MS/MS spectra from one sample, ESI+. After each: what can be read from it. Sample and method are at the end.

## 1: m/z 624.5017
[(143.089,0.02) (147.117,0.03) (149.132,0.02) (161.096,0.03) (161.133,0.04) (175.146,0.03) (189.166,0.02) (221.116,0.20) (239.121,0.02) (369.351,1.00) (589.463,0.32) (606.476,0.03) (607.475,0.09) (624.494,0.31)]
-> C40H66NO4+; most likely C40H62O4 as [M+NH4]+. No structure assigned. Class: Steroids and steroid derivatives. RT 398 s.
Structure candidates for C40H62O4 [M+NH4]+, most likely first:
CC(C)CCCC(C)C1CCC2C3CC=C4CC(OC(=O)CCCCOC(=O)C5CC6C=CC5C6)CCC4(C)C3CCC12C, p=11%
other, p=89%

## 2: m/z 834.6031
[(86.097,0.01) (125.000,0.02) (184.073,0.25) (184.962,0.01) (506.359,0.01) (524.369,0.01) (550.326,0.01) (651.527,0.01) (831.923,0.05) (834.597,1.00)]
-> Fragments: 524.369 C26H55NO7P+, 184.073 C5H15NO4P+, 125.000 C2H6O4P+. [M+H]+ of PC 40:6, C48H84NO8P (rule-based lipid annotation). RT 409 s.

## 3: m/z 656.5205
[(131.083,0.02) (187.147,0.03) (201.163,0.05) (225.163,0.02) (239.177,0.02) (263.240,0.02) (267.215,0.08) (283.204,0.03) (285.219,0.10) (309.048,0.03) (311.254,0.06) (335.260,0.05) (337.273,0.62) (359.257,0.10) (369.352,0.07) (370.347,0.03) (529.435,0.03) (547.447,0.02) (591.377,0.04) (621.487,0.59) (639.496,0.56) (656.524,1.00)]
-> [M+NH4]+ of DG 18:2_20:5, C41H66O5 (rule-based lipid annotation). Double-bond positions are not determined. RT 416 s.

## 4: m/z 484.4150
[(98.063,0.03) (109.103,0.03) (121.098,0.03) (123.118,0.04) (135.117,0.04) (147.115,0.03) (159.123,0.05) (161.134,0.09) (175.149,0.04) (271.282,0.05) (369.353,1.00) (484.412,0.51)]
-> Peaks explained: 369.353 C27H45+, 161.134 C12H17+. The ion is C32H54NO2+. Class: Steroids and steroid derivatives. RT 426 s.

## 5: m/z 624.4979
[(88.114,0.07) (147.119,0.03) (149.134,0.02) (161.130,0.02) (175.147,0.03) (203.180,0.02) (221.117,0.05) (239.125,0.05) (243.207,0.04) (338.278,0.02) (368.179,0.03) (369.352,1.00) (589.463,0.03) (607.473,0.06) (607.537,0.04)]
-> Fragments: 607.473 C40H63O4+, 369.352 C27H45+, 221.117 C13H17O3+. C40H66NO4+; most likely C40H62O4 as [M+NH4]+. No structure assigned. Class: Steroids and steroid derivatives. RT 444 s.
Structure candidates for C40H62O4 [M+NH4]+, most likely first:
CC(C)CCCC(C)C1CCC2C3CC=C4CC(OC(=O)CCCCOC(=O)C5CC6C=CC5C6)CCC4(C)C3CCC12C, p=11%
other, p=89%

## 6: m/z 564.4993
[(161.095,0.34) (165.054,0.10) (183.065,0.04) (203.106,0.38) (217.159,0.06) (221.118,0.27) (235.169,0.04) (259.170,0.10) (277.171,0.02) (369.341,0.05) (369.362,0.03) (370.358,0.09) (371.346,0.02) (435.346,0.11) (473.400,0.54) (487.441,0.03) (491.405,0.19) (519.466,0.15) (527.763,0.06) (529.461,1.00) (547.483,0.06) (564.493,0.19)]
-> C35H66NO4+; most likely C35H62O4 as [M+NH4]+. No structure assigned. Class: Fatty Acyls. RT 447 s.
Structure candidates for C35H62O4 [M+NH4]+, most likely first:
CCCCCCCCCCCCCCCCCCOC(=O)CC(O)c1cc(C(C)(C)C)c(O)c(C(C)(C)C)c1, p=32%
CCCCCCCCCCCCCCCCCCOC(=O)C(CO)c1cc(C(C)(C)C)c(O)c(C(C)(C)C)c1, p=4%
CCCCCCCCCCCCCCCCCCOC(=O)C(O)Cc1cc(C(C)(C)C)c(O)c(C(C)(C)C)c1, p=4%
CCCCCCCCCCCCCCCCCCOC(=O)CCc1cc(C(C)(C)C)c(OO)c(C(C)(C)C)c1, p=4%
other, p=56%

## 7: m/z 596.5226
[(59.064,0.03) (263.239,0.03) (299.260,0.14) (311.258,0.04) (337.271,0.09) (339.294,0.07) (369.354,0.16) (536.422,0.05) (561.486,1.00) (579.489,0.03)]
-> Main product ions: 561.486 C36H65O4+, 311.258 C19H35O3+, 299.260 C18H35O3+. Tentative composition C36H70NO5+. RT 447 s.

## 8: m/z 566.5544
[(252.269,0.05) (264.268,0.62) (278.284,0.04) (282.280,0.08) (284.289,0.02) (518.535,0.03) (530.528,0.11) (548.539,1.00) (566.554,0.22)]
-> Assigned ions: 548.539 C36H70NO2+, 530.528 C36H68NO+, 282.280 C18H36NO+, 278.284 C19H36N+, 264.268 C18H34N+, 252.269 C17H34N+. C36H72NO3+; most likely C36H71NO3 as [M+H]+. No structure assigned. Class: Sphingolipids. RT 449 s.

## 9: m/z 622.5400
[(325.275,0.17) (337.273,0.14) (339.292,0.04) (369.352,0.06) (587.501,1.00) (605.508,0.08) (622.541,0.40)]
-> Main product ions: 587.501 C38H67O4+, 325.275 C20H37O3+. Tentative composition C38H72NO5+. RT 449 s.

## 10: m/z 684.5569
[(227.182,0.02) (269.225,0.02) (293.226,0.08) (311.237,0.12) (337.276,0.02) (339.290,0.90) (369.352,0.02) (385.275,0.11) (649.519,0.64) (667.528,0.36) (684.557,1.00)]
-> DG 18:1_22:6, C43H70O5, [M+NH4]+; diacylglycerol by its class-specific fragments. RT 455 s.

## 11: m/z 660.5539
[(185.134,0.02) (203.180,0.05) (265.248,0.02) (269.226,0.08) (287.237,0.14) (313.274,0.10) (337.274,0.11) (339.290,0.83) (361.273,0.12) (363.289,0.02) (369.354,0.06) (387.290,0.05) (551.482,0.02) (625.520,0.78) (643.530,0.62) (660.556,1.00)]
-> Main product ions: 643.530 C41H71O5+, 625.520 C41H69O4+, 339.290 C21H39O3+, 287.237 C20H31O+. Lipid: DG 38:5 (C41H70O5, [M+NH4]+). RT 460 s.

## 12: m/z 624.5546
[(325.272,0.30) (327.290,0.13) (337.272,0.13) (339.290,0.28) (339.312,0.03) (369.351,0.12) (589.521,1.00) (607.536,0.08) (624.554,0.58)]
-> DG 35:2, C38H70O5, [M+NH4]+; diacylglycerol by its class-specific fragments. RT 470 s.

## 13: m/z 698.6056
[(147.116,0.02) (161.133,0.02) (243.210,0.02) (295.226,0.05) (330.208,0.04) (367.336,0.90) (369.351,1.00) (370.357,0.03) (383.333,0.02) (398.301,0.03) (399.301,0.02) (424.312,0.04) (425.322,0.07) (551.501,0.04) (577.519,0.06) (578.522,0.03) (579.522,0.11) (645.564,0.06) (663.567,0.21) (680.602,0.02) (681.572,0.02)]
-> Lipid CE 18:2;O2 (C45H76O4, [M+NH4]+); chains and positions are not fixed. RT 472 s.

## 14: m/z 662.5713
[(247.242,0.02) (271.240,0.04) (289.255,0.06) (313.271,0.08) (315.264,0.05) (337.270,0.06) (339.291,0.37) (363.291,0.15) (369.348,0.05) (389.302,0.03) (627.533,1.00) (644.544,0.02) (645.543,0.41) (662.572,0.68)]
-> Peaks explained: 645.543 C41H73O5+, 627.533 C41H71O4+. [M+NH4]+ of DG 18:1_20:3, C41H72O5 (rule-based lipid annotation). Double-bond positions are not determined. RT 478 s.

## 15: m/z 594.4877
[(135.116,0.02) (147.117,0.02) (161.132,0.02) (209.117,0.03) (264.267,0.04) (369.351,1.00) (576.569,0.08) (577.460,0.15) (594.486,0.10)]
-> Assigned ions: 577.460 C39H61O3+, 369.351 C27H45+, 264.267 C18H34N+. The ion is C39H64NO3+. Class: Steroids and steroid derivatives. RT 483 s.

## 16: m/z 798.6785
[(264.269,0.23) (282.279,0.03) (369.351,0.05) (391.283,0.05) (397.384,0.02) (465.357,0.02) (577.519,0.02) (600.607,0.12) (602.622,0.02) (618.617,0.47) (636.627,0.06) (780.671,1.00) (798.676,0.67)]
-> Main product ions: 780.671 C47H90NO7+, 618.617 C41H80NO2+, 600.607 C41H78NO+, 264.269 C18H34N+. Formula C47H91NO8 ([M+H]+), rings plus double bonds: 3. No structure assigned. RT 486 s.

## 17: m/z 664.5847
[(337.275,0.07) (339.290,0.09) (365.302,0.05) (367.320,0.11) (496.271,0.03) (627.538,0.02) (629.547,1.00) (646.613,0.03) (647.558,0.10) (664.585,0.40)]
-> Assigned ions: 647.558 C41H75O5+, 629.547 C41H73O4+, 367.320 C23H43O3+, 339.290 C21H39O3+, 337.275 C21H37O3+. C41H78NO5+; most likely C41H74O5 as [M+NH4]+. No structure assigned. Class: Glycerolipids. RT 494 s.

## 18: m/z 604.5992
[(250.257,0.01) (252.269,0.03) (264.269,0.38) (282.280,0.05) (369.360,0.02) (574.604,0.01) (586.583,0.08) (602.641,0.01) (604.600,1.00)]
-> The ion is C40H78NO2+. Class: Sphingolipids. RT 511 s.

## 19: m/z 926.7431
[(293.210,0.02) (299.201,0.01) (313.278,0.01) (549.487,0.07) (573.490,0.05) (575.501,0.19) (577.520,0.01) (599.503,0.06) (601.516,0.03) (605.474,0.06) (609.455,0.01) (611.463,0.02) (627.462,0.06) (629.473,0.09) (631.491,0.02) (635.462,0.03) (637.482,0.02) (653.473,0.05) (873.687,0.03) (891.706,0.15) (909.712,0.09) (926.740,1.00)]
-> The ion is C55H101NNaO8+. Another ion of the same compound would help confirm this. RT 515 s.

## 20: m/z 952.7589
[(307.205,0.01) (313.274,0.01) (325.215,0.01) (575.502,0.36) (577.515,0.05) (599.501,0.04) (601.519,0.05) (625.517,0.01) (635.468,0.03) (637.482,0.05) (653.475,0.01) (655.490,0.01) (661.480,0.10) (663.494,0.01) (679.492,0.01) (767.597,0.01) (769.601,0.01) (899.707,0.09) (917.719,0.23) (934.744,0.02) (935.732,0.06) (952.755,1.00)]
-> The ion is C57H103NNaO8+. Another ion of the same compound would help confirm this. RT 515 s.

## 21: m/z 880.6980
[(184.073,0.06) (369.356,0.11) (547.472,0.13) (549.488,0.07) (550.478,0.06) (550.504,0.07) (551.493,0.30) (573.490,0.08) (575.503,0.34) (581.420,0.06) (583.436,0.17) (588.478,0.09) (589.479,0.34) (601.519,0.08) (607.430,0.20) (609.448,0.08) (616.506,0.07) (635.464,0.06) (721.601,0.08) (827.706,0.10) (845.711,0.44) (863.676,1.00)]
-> Not annotated. RT 517 s.

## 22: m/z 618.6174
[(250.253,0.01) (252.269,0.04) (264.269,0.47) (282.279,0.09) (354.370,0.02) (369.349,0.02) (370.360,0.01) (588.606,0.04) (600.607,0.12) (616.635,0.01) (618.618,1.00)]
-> The ion is C41H80NO2+. Class: Sphingolipids. RT 521 s.

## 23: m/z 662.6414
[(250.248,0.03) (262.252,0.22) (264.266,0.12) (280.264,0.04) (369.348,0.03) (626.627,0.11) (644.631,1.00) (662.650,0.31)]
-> C43H84NO3+; most likely C43H83NO3 as [M+H]+. No structure assigned. RT 526 s.

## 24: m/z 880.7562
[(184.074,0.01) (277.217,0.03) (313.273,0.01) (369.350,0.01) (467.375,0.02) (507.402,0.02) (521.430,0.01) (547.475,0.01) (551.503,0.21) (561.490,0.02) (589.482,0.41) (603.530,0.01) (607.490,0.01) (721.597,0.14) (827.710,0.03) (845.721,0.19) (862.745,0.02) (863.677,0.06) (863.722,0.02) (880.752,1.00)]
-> Not annotated. RT 528 s.

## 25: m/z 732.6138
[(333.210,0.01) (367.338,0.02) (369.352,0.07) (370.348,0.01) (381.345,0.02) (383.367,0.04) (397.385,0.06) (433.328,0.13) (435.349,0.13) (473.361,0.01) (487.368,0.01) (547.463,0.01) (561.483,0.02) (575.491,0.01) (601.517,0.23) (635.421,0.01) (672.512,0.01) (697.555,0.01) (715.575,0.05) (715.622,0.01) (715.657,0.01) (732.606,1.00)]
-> Fragment formulas: 601.517 C39H69O4+, 435.349 C27H47O4+. The ion is best explained as C45H82NO6+. RT 530 s.

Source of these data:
Species: Rattus norvegicus
Run details: material: plasma; method: reversed phase LC-QTOF; time: 52 weeks of diet; treatment: ad libitum feeding; feeding state: Fast; genotype: low capacity runner
Title: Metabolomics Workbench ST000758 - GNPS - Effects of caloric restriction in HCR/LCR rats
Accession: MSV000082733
